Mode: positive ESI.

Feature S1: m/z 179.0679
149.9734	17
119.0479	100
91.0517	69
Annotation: Ion formula C8H12NaO3+; adduct and structure open. This ion alone may not settle the call. Observed at 2.2 min.
Fragment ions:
- 119.0479: C8H7O+ loss of H5NaO2

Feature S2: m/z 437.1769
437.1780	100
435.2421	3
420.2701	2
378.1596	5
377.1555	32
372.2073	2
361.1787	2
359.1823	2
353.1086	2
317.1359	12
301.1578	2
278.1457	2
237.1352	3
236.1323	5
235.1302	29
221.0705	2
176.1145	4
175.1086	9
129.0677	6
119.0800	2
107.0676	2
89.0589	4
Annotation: Likely formula C20H30O9 ([M+Na]+, ion C20H30NaO9+). Class: Carboxylic acids and derivatives. Observed at 4.4 min.
Possible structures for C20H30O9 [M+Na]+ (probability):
- C=C(CCOC(C)=O)CC1CC(OC(C)=O)C(OC(C)=O)C(CCOC(C)=O)O1 11%
- CC(=O)OC(C)CC(CC(CC1CC2CC(CC(=O)O2)O1)OC(C)=O)OC(C)=O (in silico) 9%
- CC(=O)OC(C)CC(CC(CC1CC(OC(C)=O)C=CO1)OC(C)=O)OC(C)=O (in silico) 5%
- C=CC(CC(COC(C)=O)OC(C)=O)OC(C=C)CC(COC(C)=O)OC(C)=O 4%
- something else 71%
Fragment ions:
- 437.1780: precursor
- 377.1555: C18H26NaO7+ loss of C2H4O2
- 359.1823: C19H28NaO5+ loss of CH2O4
- 235.1302: C12H20NaO3+
- 175.1086: C10H16NaO+
- 89.0589: C4H9O2+

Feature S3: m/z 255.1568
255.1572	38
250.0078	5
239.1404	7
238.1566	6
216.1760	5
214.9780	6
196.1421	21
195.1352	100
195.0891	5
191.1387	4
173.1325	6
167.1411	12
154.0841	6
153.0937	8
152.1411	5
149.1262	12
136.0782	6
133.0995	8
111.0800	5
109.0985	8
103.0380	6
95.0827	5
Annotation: Ion formula C12H24NaO4+; adduct and structure open. Observed at 4.6 min.
Fragment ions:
- 255.1572: precursor
- 195.1352: C10H20NaO2+ loss of C2H4O2
- 167.1411: C9H20NaO+ loss of C3H4O3
- 111.0800: C7H11O+
- 103.0380: C4H7O3+

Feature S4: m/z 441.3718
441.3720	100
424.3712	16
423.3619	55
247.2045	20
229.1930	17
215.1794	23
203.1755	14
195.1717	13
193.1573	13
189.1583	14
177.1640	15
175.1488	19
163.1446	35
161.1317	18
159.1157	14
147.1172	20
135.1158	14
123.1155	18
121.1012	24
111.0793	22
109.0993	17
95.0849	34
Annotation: Ion formula C30H49O2+; adduct and structure open. Class: Prenol lipids. Observed at 6.7 min.
Fragment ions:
- 441.3720: precursor
- 424.3712: C30H48O+•
- 423.3619: C30H47O+ loss of H2O
- 247.2045: C17H27O+
- 215.1794: C16H23+
- 193.1573: C13H21O+
- 177.1640: C13H21+
- 175.1488: C13H19+
- 161.1317: C12H17+
- 159.1157: C12H15+
- 147.1172: C11H15+
- 135.1158: C10H15+
- 121.1012: C9H13+
- 111.0793: C7H11O+
- 95.0849: C7H11+

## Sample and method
Species: Homo sapiens
Instrument: maXis impact HD
Run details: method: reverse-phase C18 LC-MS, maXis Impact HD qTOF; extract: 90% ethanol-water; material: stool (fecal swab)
Title: American Gut Phase 1 - Metabolomics
Tags: human, stool, fecal, metabolome
